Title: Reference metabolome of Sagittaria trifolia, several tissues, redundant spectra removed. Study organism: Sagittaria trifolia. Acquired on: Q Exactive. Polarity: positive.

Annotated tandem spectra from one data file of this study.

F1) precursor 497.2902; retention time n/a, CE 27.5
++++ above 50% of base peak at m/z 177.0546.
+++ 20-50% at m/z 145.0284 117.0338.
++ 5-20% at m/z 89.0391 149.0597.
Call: The ion is C30H41O6+. (p = 0.98).
Annotated peaks: m/z 177.0546 C10H9O3+ | m/z 149.0597 C9H9O2+ | m/z 145.0284 C9H5O2+ | m/z 117.0338 C8H5O+ | m/z 89.0391 C7H5+

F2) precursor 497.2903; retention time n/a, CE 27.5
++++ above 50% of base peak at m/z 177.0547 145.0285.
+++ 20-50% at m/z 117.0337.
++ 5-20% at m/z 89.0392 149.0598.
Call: The ion is C30H41O6+. (p = 0.98).
Annotated peaks: m/z 177.0547 C10H9O3+ | m/z 149.0598 C9H9O2+ | m/z 145.0285 C9H5O2+ | m/z 117.0337 C8H5O+ | m/z 89.0392 C7H5+

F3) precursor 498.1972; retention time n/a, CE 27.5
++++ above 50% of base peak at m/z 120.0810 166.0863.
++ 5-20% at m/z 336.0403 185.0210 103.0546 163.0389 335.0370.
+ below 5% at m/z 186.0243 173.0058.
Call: The ion is C23H32NO11+. (p = 0.94).
Annotated peaks: m/z 186.0243 C3H8NO8+ | m/z 166.0863 C9H12NO2+ | m/z 163.0389 C9H7O3+ | m/z 120.0810 C8H10N+ | m/z 103.0546 C8H7+

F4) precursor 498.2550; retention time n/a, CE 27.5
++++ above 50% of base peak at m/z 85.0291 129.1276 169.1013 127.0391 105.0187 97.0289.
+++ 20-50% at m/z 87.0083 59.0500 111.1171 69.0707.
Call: C21H40NO12+; most likely C21H36O12 as [M+NH4]+. No structure assigned. (p = 0.98).
Annotated peaks: m/z 169.1013 C13H13+ | m/z 129.1276 C8H17O+ | m/z 127.0391 C6H7O3+ | m/z 111.1171 C8H15+ | m/z 105.0187 C3H5O4+ | m/z 97.0289 C5H5O2+ | m/z 87.0083 C3H3O3+ | m/z 85.0291 C4H5O2+ | m/z 69.0707 C5H9+ | m/z 59.0500 C3H7O+

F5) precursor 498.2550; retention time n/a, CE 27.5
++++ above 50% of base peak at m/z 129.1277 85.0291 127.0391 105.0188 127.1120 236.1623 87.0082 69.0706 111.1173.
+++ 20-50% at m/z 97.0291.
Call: C21H40NO12+; most likely C21H36O12 as [M+NH4]+. No structure assigned. (p = 0.95).
Annotated peaks: m/z 129.1277 C8H17O+ | m/z 127.1120 C8H15O+ | m/z 127.0391 C6H7O3+ | m/z 111.1173 C8H15+ | m/z 105.0188 C3H5O4+ | m/z 97.0291 C5H5O2+ | m/z 87.0082 C3H3O3+ | m/z 85.0291 C4H5O2+ | m/z 69.0706 C5H9+

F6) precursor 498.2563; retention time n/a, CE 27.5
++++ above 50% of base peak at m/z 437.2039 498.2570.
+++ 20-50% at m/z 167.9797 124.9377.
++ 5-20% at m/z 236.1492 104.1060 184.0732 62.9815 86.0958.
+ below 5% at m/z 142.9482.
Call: Not annotated.

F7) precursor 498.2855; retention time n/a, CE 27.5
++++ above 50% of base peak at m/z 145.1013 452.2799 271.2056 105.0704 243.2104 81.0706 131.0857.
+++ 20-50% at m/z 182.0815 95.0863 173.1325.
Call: The ion is C29H40NO6+. (p = 0.98).
Annotated peaks: m/z 452.2799 C28H38NO4+ (CH2O2 lost) | m/z 271.2056 C19H27O+ | m/z 243.2104 C18H27+ | m/z 182.0815 C9H12NO3+ | m/z 173.1325 C13H17+ | m/z 145.1013 C11H13+ | m/z 131.0857 C10H11+ | m/z 105.0704 C8H9+ | m/z 95.0863 C7H11+ | m/z 81.0706 C6H9+

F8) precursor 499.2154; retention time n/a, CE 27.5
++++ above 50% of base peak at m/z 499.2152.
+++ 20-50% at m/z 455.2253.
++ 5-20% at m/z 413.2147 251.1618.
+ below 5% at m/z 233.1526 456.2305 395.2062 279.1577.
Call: C22H36NaO11+; most likely C22H36O11 as [M+Na]+. No structure assigned. (p = 0.97).
Annotated peaks: m/z 499.2152 precursor | m/z 455.2253 C21H36NaO9+ (CO2 lost) | m/z 413.2147 C19H34NaO8+ (C3H2O3 lost) | m/z 395.2062 C21H31O7+ | m/z 279.1577 C14H24NaO4+ | m/z 251.1618 C13H24NaO3+

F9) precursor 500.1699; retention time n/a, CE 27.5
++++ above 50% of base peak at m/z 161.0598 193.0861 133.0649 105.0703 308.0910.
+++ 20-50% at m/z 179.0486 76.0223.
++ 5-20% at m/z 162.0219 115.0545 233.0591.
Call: C21H30N3O9S+; most likely C21H29N3O9S as [M+H]+. No structure assigned. Class: Carboxylic acids and derivatives. (p = 0.97).
Ranked candidates for C21H29N3O9S [M+H]+: S-sinapylglutathione, COc1cc(C=CCSCC(NC(=O)CCC(N)C(=O)O)C(=O)NCC(=O)O)cc(OC)c1O (0.43) | sinapyl-glutathione, COc1cc(C=CCNC(CCC(=O)NC(CS)C(=O)NCC(=O)O)C(=O)O)cc(OC)c1O (0.06) | other (0.51)
Annotated peaks: m/z 308.0910 C10H18N3O6S+ | m/z 193.0861 C11H13O3+ | m/z 162.0219 C5H8NO3S+ | m/z 161.0598 C10H9O2+ | m/z 133.0649 C9H9O+ | m/z 115.0545 C9H7+ | m/z 105.0703 C8H9+ | m/z 76.0223 C2H6NS+

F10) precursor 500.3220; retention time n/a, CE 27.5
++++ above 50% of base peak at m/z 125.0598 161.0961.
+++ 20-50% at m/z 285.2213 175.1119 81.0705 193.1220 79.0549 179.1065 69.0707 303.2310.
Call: C26H46NO8+; most likely C26H42O8 as [M+NH4]+. No structure assigned. (p = 0.99).
Annotated peaks: m/z 193.1220 C12H17O2+ | m/z 179.1065 C11H15O2+ | m/z 175.1119 C12H15O+ | m/z 161.0961 C11H13O+ | m/z 125.0598 C7H9O2+ | m/z 81.0705 C6H9+ | m/z 79.0549 C6H7+ | m/z 69.0707 C5H9+

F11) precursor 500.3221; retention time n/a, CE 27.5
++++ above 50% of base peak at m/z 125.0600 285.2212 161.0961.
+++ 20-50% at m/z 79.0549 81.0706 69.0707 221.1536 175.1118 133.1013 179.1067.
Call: C26H46NO8+; most likely C26H42O8 as [M+NH4]+. No structure assigned. (p = 0.99).
Annotated peaks: m/z 221.1536 C14H21O2+ | m/z 179.1067 C11H15O2+ | m/z 175.1118 C12H15O+ | m/z 161.0961 C11H13O+ | m/z 133.1013 C10H13+ | m/z 125.0600 C7H9O2+ | m/z 81.0706 C6H9+ | m/z 79.0549 C6H7+ | m/z 69.0707 C5H9+

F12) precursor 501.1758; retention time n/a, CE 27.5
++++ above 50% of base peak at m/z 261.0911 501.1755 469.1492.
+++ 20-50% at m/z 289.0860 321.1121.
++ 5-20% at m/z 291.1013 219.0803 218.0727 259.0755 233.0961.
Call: The ion is C26H29O10+. (p = 0.98).
Annotated peaks: m/z 501.1755 precursor | m/z 469.1492 C25H25O9+ (CH4O lost) | m/z 321.1121 C20H17O4+ | m/z 291.1013 C19H15O3+ | m/z 289.0860 C19H13O3+ | m/z 261.0911 C18H13O2+ | m/z 259.0755 C18H11O2+ | m/z 233.0961 C17H13O+ | m/z 219.0803 C16H11O+ | m/z 218.0727 C16H10O+•

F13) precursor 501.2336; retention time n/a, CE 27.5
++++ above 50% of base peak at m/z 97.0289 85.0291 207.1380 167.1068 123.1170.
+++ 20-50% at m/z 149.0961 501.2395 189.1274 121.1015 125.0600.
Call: Level 3: related to the [M+H]+ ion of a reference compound, CC(=O)C=C=C1C(C)(C)CC(O)CC1(C)OC1OC(COC2OCC(O)(CO)C2O)C(O)C(O)C1O, with -H2O (-18.0106 Da). Ion formula C24H37O11+. The link is tentative.
Annotated peaks: m/z 501.2395 precursor | m/z 207.1380 C13H19O2+ | m/z 189.1274 C13H17O+ | m/z 167.1068 C10H15O2+ | m/z 149.0961 C10H13O+ | m/z 123.1170 C9H15+ | m/z 121.1015 C9H13+ | m/z 97.0289 C5H5O2+ | m/z 85.0291 C4H5O2+

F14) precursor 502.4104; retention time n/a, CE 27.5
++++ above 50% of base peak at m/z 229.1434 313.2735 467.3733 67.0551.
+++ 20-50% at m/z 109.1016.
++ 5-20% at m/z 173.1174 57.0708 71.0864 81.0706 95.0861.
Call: Best ion formula, uncertain: C28H56NO6+.
Annotated peaks: m/z 467.3733 C28H51O5+ (H2O + NH3 lost) | m/z 313.2735 C19H37O3+ | m/z 229.1434 C12H21O4+ | m/z 173.1174 C9H17O3+ | m/z 109.1016 C8H13+ | m/z 95.0861 C7H11+ | m/z 81.0706 C6H9+ | m/z 71.0864 C5H11+ | m/z 67.0551 C5H7+ | m/z 57.0708 C4H9+

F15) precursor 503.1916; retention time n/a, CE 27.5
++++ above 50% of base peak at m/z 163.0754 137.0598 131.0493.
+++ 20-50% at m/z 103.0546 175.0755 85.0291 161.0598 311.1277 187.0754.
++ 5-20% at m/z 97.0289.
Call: The ion is C26H31O10+. (p = 0.99).
Annotated peaks: m/z 311.1277 C19H19O4+ | m/z 187.0754 C12H11O2+ | m/z 175.0755 C11H11O2+ | m/z 163.0754 C10H11O2+ | m/z 161.0598 C10H9O2+ | m/z 137.0598 C8H9O2+ | m/z 131.0493 C9H7O+ | m/z 103.0546 C8H7+ | m/z 97.0289 C5H5O2+ | m/z 85.0291 C4H5O2+

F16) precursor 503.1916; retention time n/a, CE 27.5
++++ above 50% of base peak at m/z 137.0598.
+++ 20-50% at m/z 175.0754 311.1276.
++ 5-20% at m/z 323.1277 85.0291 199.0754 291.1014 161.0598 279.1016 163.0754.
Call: The ion is C26H31O10+. (p = 1.00).
Annotated peaks: m/z 323.1277 C20H19O4+ | m/z 311.1276 C19H19O4+ | m/z 291.1014 C19H15O3+ | m/z 279.1016 C18H15O3+ | m/z 199.0754 C13H11O2+ | m/z 175.0754 C11H11O2+ | m/z 163.0754 C10H11O2+ | m/z 161.0598 C10H9O2+ | m/z 137.0598 C8H9O2+ | m/z 85.0291 C4H5O2+

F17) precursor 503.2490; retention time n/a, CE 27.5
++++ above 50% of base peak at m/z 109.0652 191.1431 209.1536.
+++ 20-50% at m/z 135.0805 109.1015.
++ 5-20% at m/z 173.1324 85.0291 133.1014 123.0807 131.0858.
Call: The ion is C24H39O11+. (p = 1.00).
Annotated peaks: m/z 209.1536 C13H21O2+ | m/z 191.1431 C13H19O+ | m/z 173.1324 C13H17+ | m/z 135.0805 C9H11O+ | m/z 133.1014 C10H13+ | m/z 131.0858 C10H11+ | m/z 123.0807 C8H11O+ | m/z 109.1015 C8H13+ | m/z 109.0652 C7H9O+ | m/z 85.0291 C4H5O2+

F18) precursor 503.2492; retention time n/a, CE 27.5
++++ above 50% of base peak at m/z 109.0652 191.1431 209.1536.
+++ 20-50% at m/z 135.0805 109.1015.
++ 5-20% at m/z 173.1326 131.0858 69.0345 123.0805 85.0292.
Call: C24H39O11+; most likely C24H38O11 as [M+H]+. No structure assigned. (p = 0.93).
Annotated peaks: m/z 209.1536 C13H21O2+ | m/z 191.1431 C13H19O+ | m/z 173.1326 C13H17+ | m/z 135.0805 C9H11O+ | m/z 131.0858 C10H11+ | m/z 123.0805 C8H11O+ | m/z 109.1015 C8H13+ | m/z 109.0652 C7H9O+ | m/z 85.0292 C4H5O2+ | m/z 69.0345 C4H5O+

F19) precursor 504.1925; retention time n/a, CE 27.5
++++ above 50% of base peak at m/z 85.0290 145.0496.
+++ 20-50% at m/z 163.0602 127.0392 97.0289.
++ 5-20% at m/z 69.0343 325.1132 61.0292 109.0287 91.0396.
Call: C18H34NO15+; most likely C18H30O15 as [M+NH4]+. No structure assigned. Class: Organooxygen compounds. (p = 0.99).
Annotated peaks: m/z 325.1132 C12H21O10+ | m/z 163.0602 C6H11O5+ | m/z 145.0496 C6H9O4+ | m/z 127.0392 C6H7O3+ | m/z 109.0287 C6H5O2+ | m/z 97.0289 C5H5O2+ | m/z 91.0396 C3H7O3+ | m/z 85.0290 C4H5O2+ | m/z 69.0343 C4H5O+ | m/z 61.0292 C2H5O2+

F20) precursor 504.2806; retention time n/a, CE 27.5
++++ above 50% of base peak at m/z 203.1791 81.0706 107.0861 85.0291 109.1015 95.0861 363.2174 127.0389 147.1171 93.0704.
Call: C24H42NO10+; most likely C24H38O10 as [M+NH4]+. No structure assigned. (p = 0.96).
Annotated peaks: m/z 363.2174 C21H31O5+ | m/z 203.1791 C15H23+ | m/z 147.1171 C11H15+ | m/z 127.0389 C6H7O3+ | m/z 109.1015 C8H13+ | m/z 107.0861 C8H11+ | m/z 95.0861 C7H11+ | m/z 93.0704 C7H9+ | m/z 85.0291 C4H5O2+ | m/z 81.0706 C6H9+

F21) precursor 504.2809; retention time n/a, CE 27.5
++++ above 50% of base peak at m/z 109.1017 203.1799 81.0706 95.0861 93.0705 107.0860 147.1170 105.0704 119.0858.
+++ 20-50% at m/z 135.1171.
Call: C24H42NO10+; most likely C24H38O10 as [M+NH4]+. No structure assigned. (p = 0.98).
Annotated peaks: m/z 203.1799 C15H23+ | m/z 147.1170 C11H15+ | m/z 135.1171 C10H15+ | m/z 119.0858 C9H11+ | m/z 109.1017 C8H13+ | m/z 107.0860 C8H11+ | m/z 105.0704 C8H9+ | m/z 95.0861 C7H11+ | m/z 93.0705 C7H9+ | m/z 81.0706 C6H9+

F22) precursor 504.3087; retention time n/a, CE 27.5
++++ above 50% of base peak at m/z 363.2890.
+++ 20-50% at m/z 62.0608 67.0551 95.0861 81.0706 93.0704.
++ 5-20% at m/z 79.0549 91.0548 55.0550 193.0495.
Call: Fragments are those of a lysophosphatidylethanolamine. Mass fits LPE 20:3, C25H46NO7P, as [M+H]+. Double-bond position and branching are not determined.
Annotated peaks: m/z 363.2890 C23H39O3+ | m/z 193.0495 C10H9O4+ | m/z 95.0861 C7H11+ | m/z 93.0704 C7H9+ | m/z 91.0548 C7H7+ | m/z 81.0706 C6H9+ | m/z 79.0549 C6H7+ | m/z 67.0551 C5H7+ | m/z 62.0608 C2H8NO+ | m/z 55.0550 C4H7+

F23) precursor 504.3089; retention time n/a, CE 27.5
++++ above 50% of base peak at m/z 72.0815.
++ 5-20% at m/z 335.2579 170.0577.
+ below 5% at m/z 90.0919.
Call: C25H47NO7P+; most likely C25H46NO7P as [M+H]+. No structure assigned. Class: Glycerophospholipids. (p = 0.94).
Ranked candidates for C25H46NO7P [M+H]+: CCC=CCC=CCC=CCCCCCCCC(=O)OCC(O)COP(=O)(O)OCCN(C)C (0.32) | CCC=CCC=CCC=CCCCCCCCC(=O)OC(CO)COP(=O)(O)OCCN(C)C (in silico) (0.04) | other (0.64)
Annotated peaks: m/z 335.2579 C21H35O3+ | m/z 170.0577 C4H13NO4P+ | m/z 90.0919 C4H12NO+ | m/z 72.0815 C4H10N+

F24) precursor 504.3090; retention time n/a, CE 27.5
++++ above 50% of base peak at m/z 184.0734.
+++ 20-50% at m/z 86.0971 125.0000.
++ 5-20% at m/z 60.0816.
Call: Level 3: LPC 17:3 | C25H46NO7P | [M+H]+. Double-bond position and branching are not determined.
Annotated peaks: m/z 184.0734 C5H15NO4P+ | m/z 125.0000 C2H6O4P+ | m/z 86.0971 C5H12N+ | m/z 60.0816 C3H10N+

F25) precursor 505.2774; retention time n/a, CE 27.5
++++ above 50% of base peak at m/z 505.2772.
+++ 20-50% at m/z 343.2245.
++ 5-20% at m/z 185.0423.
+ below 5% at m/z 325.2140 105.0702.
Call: The ion is C26H42NaO8+. (p = 0.96).
Annotated peaks: m/z 505.2772 precursor | m/z 343.2245 C20H32NaO3+ | m/z 325.2140 C20H30NaO2+ | m/z 185.0423 C6H10NaO5+ | m/z 105.0702 C8H9+

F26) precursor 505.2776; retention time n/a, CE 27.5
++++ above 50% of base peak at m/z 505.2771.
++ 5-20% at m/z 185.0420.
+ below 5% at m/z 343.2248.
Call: The ion is C26H42NaO8+. (p = 0.98).
Annotated peaks: m/z 505.2771 precursor | m/z 343.2248 C20H32NaO3+ | m/z 185.0420 C6H10NaO5+

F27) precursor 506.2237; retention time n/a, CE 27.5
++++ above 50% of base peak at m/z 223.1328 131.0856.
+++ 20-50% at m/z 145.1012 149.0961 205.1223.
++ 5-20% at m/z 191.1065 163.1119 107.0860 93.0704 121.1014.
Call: Best formula C22H32O12 as [M+NH4]+; not identified further.
Annotated peaks: m/z 223.1328 C13H19O3+ | m/z 205.1223 C13H17O2+ | m/z 191.1065 C12H15O2+ | m/z 163.1119 C11H15O+ | m/z 149.0961 C10H13O+ | m/z 145.1012 C11H13+ | m/z 131.0856 C10H11+ | m/z 121.1014 C9H13+ | m/z 107.0860 C8H11+ | m/z 93.0704 C7H9+

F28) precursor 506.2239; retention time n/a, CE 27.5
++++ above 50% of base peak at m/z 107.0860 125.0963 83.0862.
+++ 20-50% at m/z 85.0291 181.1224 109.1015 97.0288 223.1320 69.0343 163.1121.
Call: C22H36NO12+; most likely C22H32O12 as [M+NH4]+. No structure assigned. (p = 0.99).
Annotated peaks: m/z 181.1224 C11H17O2+ | m/z 163.1121 C11H15O+ | m/z 125.0963 C8H13O+ | m/z 109.1015 C8H13+ | m/z 107.0860 C8H11+ | m/z 97.0288 C5H5O2+ | m/z 85.0291 C4H5O2+ | m/z 83.0862 C6H11+ | m/z 69.0343 C4H5O+

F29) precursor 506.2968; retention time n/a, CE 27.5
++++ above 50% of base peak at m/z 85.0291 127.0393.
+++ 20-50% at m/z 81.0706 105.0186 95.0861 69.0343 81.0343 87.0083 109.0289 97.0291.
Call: C24H44NO10+; most likely C24H40O10 as [M+NH4]+. No structure assigned. (p = 0.97).
Annotated peaks: m/z 127.0393 C6H7O3+ | m/z 109.0289 C6H5O2+ | m/z 105.0186 C3H5O4+ | m/z 97.0291 C5H5O2+ | m/z 95.0861 C7H11+ | m/z 87.0083 C3H3O3+ | m/z 85.0291 C4H5O2+ | m/z 81.0706 C6H9+ | m/z 81.0343 C5H5O+ | m/z 69.0343 C4H5O+

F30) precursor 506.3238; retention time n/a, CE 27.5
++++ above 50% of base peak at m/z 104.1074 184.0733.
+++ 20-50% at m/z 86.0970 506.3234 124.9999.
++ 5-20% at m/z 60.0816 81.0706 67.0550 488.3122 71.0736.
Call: [M+H]+ of LPC 17:2, C25H48NO7P (rule-based lipid annotation).
Annotated peaks: m/z 506.3234 precursor | m/z 184.0733 C5H15NO4P+ | m/z 124.9999 C2H6O4P+ | m/z 104.1074 C5H14NO+ | m/z 86.0970 C5H12N+ | m/z 81.0706 C6H9+ | m/z 67.0550 C5H7+ | m/z 60.0816 C3H10N+

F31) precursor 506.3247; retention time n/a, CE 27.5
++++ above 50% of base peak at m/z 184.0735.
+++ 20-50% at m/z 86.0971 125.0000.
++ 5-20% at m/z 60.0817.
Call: Level 3: LPC 17:2 | C25H48NO7P | [M+H]+.
Annotated peaks: m/z 184.0735 C5H15NO4P+ | m/z 125.0000 C2H6O4P+ | m/z 86.0971 C5H12N+ | m/z 60.0817 C3H10N+

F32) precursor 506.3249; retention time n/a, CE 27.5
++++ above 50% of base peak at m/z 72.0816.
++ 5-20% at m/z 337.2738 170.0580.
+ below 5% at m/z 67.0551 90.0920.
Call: C25H49NO7P+; most likely C25H48NO7P as [M+H]+. No structure assigned. Class: Glycerophospholipids. (p = 0.99).
Ranked candidates for C25H48NO7P [M+H]+: CCCCCC=CCC=CCCCCCCCC(=O)OC(CO)COP(=O)(O)OCCN(C)C (0.23) | CCCCCC=CCC=CCCCCCCCC(=O)OCC(O)COP(=O)(O)OCCN(C)C (in silico) (0.16) | other (0.61)
Annotated peaks: m/z 337.2738 C21H37O3+ | m/z 170.0580 C4H13NO4P+ | m/z 90.0920 C4H12NO+ | m/z 72.0816 C4H10N+ | m/z 67.0551 C5H7+

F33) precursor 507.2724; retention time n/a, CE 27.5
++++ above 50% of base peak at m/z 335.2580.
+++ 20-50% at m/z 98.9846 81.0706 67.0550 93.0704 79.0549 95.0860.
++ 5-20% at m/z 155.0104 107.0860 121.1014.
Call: Lipid LPG 18:3 (C24H43O9P, [M+H]+); chains and positions are not fixed. (p = 0.90).
Annotated peaks: m/z 335.2580 C21H35O3+ | m/z 155.0104 C3H8O5P+ | m/z 121.1014 C9H13+ | m/z 107.0860 C8H11+ | m/z 98.9846 H4O4P+ | m/z 95.0860 C7H11+ | m/z 93.0704 C7H9+ | m/z 81.0706 C6H9+ | m/z 79.0549 C6H7+ | m/z 67.0550 C5H7+

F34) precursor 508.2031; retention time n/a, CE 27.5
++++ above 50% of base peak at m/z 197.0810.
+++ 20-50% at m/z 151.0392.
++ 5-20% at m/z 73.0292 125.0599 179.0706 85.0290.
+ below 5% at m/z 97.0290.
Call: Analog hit: Primeverin | COC(=O)c1ccc(OC)cc1OC1OC(COC2OCC(O)C(O)C2O)C(O)C(O)C1O | [M+NH4]+ | delta +14.0157 | +CH2. So [M+NH4]+ of C21H30O13. Probably one more CH2 (methylated form or homolog); the site is not known. The scaffold is a hypothesis.
Annotated peaks: m/z 197.0810 C10H13O4+ | m/z 151.0392 C8H7O3+ | m/z 125.0599 C7H9O2+ | m/z 97.0290 C5H5O2+ | m/z 85.0290 C4H5O2+ | m/z 73.0292 C3H5O2+

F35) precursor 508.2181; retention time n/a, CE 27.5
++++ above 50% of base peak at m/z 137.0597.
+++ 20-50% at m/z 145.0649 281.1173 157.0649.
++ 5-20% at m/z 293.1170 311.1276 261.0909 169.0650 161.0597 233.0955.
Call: C25H34NO10+; most likely C25H30O10 as [M+NH4]+. No structure assigned. (p = 0.94).
Annotated peaks: m/z 311.1276 C19H19O4+ | m/z 281.1173 C18H17O3+ | m/z 261.0909 C18H13O2+ | m/z 233.0955 C17H13O+ | m/z 169.0650 C12H9O+ | m/z 161.0597 C10H9O2+ | m/z 157.0649 C11H9O+ | m/z 145.0649 C10H9O+ | m/z 137.0597 C8H9O2+

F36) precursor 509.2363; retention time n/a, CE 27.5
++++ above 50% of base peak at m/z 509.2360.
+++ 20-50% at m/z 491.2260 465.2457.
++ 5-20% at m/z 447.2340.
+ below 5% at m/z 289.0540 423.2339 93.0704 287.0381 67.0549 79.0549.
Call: C24H38NaO10+; most likely C24H38O10 as [M+Na]+. No structure assigned. (p = 0.94).
Annotated peaks: m/z 509.2360 precursor | m/z 491.2260 C24H36NaO9+ (H2O lost) | m/z 465.2457 C23H38NaO8+ (CO2 lost) | m/z 289.0540 C9H14NaO9+ | m/z 287.0381 C9H12NaO9+ | m/z 93.0704 C7H9+ | m/z 79.0549 C6H7+ | m/z 67.0549 C5H7+

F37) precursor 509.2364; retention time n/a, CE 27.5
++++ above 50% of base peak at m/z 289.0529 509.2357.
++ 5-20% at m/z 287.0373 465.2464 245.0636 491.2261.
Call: C24H38NaO10+; most likely C24H38O10 as [M+Na]+. No structure assigned. (p = 0.98).
Annotated peaks: m/z 509.2357 precursor | m/z 491.2261 C24H36NaO9+ (H2O lost) | m/z 465.2464 C23H38NaO8+ (CO2 lost) | m/z 289.0529 C9H14NaO9+ | m/z 287.0373 C9H12NaO9+ | m/z 245.0636 C8H14NaO7+

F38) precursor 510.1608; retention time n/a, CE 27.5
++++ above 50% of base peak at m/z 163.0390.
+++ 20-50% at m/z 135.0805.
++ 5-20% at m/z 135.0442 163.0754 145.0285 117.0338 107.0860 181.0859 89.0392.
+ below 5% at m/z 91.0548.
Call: C23H28NO12+; most likely C23H24O12 as [M+NH4]+. No structure assigned. (p = 0.98).
Annotated peaks: m/z 181.0859 C10H13O3+ | m/z 163.0754 C10H11O2+ | m/z 163.0390 C9H7O3+ | m/z 145.0285 C9H5O2+ | m/z 135.0805 C9H11O+ | m/z 135.0442 C8H7O2+ | m/z 117.0338 C8H5O+ | m/z 107.0860 C8H11+ | m/z 91.0548 C7H7+ | m/z 89.0392 C7H5+
